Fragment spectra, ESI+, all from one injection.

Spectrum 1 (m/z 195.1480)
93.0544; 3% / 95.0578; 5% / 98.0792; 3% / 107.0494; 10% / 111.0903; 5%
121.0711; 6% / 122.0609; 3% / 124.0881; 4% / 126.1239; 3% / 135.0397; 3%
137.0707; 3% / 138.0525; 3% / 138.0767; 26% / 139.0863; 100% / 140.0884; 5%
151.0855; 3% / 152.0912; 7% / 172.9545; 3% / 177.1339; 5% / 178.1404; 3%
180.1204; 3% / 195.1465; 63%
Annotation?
Ion formula C11H19N2O+; adduct and structure open. Estimated probability 1.00. It comes off at 292 s.
Peak assignments: m/z 107.0494 C7H7O+ (C4H12N2 lost) | m/z 111.0903 C6H11N2+ (C5H8O lost) | m/z 139.0863 C7H11N2O+ (C4H8 lost) | m/z 195.1465 C11H19N2O+ precursor

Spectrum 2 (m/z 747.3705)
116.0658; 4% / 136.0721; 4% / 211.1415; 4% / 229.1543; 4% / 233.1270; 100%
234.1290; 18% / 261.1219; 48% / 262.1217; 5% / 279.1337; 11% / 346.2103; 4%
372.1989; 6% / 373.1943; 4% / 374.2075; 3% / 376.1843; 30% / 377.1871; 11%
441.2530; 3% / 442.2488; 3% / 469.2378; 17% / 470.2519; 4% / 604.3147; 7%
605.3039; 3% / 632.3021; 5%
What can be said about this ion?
Likely formula C39H50N6O9 ([M+H]+, ion C39H51N6O9+). Estimated probability 0.95. It comes off at 318 s.
Peak assignments: m/z 229.1543 C11H21N2O3+ | m/z 233.1270 C13H17N2O2+ | m/z 261.1219 C14H17N2O3+ | m/z 262.1217 C18H16NO+ | m/z 376.1843 C19H26N3O5+ | m/z 632.3021 C34H42N5O7+ (C5H9NO2 lost)

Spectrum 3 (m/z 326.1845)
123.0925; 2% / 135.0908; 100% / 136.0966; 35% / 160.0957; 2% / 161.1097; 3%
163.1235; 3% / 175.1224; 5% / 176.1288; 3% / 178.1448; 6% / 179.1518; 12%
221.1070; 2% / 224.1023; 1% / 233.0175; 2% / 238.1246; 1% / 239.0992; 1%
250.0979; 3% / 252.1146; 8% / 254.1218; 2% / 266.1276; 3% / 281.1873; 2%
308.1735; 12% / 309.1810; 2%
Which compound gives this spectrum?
Likely formula C19H23N3O2 ([M+H]+, ion C19H24N3O2+). Estimated probability 0.96. It comes off at 356 s.
Peak assignments: m/z 135.0908 C8H11N2+ (C11H13NO2 lost) | m/z 175.1224 C11H15N2+ (C8H9NO2 lost) | m/z 179.1518 C11H19N2+ (C8H5NO2 lost) | m/z 308.1735 C19H22N3O+ (H2O lost)
Ranked candidates for C19H23N3O2 [M+H]+: Cc1nc(CC(C)C)c(CC2(O)C(=O)Nc3ccccc32)nc1C (in silico) (0.15) | something else (0.85)

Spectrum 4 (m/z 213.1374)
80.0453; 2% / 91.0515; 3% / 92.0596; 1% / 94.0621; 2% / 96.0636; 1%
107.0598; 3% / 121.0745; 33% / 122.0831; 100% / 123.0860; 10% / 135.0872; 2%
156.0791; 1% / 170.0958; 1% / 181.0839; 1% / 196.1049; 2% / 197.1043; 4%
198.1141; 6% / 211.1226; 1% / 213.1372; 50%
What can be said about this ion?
Likely formula C14H16N2 ([M+H]+, ion C14H17N2+). Estimated probability 0.99. It comes off at 362 s.
Peak assignments: m/z 121.0745 C7H9N2+ (C7H8 lost) | m/z 213.1372 C14H17N2+ precursor
Ranked candidates for C14H16N2 [M+H]+: 3,5-dimethyl-2-(2-phenylethyl)pyrazine, Cc1cnc(CCc2ccccc2)c(C)n1 (0.09) | 2,5-dimethyl-3-(2-phenylethyl)pyrazine, Cc1cnc(C)c(CCc2ccccc2)n1 (in silico) (0.03) | something else (0.88)

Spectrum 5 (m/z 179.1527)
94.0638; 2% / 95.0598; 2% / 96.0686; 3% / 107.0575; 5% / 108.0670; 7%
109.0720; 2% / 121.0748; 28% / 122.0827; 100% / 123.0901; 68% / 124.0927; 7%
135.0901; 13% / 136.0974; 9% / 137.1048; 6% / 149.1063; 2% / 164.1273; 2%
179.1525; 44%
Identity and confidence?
Likely formula C11H18N2 ([M+H]+, ion C11H19N2+). Likely class: Diazines. Estimated probability 0.99. It comes off at 363 s.
Peak assignments: m/z 121.0748 C7H9N2+ (C4H10 lost) | m/z 123.0901 C7H11N2+ (C4H8 lost) | m/z 135.0901 C8H11N2+ (C3H8 lost) | m/z 179.1525 C11H19N2+ precursor
Ranked candidates for C11H18N2 [M+H]+: Cc1cnc(C)c(CCC(C)C)n1 (0.48) | 3,5-dimethyl-2-(3-methylbutyl)pyrazine, Cc1cnc(CCC(C)C)c(C)n1 (0.12) | 5-Isopentyl-2,3-dimethylpyrazine, Cc1ncc(CCC(C)C)nc1C (0.04) | something else (0.36)

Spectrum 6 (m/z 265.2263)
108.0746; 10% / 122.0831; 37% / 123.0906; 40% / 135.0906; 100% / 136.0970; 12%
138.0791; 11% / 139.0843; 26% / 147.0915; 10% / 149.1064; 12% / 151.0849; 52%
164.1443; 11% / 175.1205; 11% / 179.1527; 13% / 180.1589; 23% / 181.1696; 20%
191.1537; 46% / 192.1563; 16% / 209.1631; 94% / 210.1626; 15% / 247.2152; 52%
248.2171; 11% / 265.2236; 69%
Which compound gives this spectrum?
Likely formula C16H28N2O ([M+H]+, ion C16H29N2O+). Estimated probability 0.76. It comes off at 381 s.
Peak assignments: m/z 123.0906 C7H11N2+ (C9H18O lost) | m/z 135.0906 C8H11N2+ (C8H18O lost) | m/z 139.0843 C7H11N2O+ (C9H18 lost) | m/z 149.1064 C9H13N2+ (C7H16O lost) | m/z 151.0849 C8H11N2O+ (C8H18 lost) | m/z 179.1527 C11H19N2+ (C5H10O lost) | m/z 181.1696 C11H21N2+ (C5H8O lost) | m/z 191.1537 C12H19N2+ (C4H10O lost) | m/z 209.1631 C12H21N2O+ (C4H8 lost) | m/z 247.2152 C16H27N2+ (H2O lost) | m/z 265.2236 C16H29N2O+ precursor

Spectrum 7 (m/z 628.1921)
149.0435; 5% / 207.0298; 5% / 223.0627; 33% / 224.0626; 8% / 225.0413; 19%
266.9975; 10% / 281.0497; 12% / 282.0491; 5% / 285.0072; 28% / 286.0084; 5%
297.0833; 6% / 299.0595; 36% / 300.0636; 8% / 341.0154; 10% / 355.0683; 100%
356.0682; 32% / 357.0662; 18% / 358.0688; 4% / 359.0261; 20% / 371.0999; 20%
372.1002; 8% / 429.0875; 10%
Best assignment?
Precursor ion composition C27H34NO16+; no structure assigned. It comes off at 407 s.
Peak assignments: m/z 149.0435 C5H9O5+ | m/z 266.9975 C7H7O11+ | m/z 281.0497 C9H13O10+ | m/z 285.0072 C7H9O12+ | m/z 299.0595 C9H15O11+ | m/z 341.0154 C6H13O16+ | m/z 355.0683 C8H19O15+

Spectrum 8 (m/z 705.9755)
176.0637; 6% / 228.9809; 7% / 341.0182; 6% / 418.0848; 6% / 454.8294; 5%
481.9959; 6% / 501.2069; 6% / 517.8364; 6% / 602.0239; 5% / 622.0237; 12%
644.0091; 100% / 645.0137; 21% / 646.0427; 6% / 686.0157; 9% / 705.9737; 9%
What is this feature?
Formula only (level 4): C19H22FNO20S2, [M+K]+. It comes off at 513 s.
Peak assignments: m/z 622.0237 C19H21KNO20+ (HFS2 lost) | m/z 705.9737 C19H22FKNO20S2+ precursor

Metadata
Source: Staphylococcus aureus
Mass spectrometer: impact
Method: positive polarity, MS2
Strain: D712
Time: 4.00 h
Medium: RPMI + 10% LB
Project: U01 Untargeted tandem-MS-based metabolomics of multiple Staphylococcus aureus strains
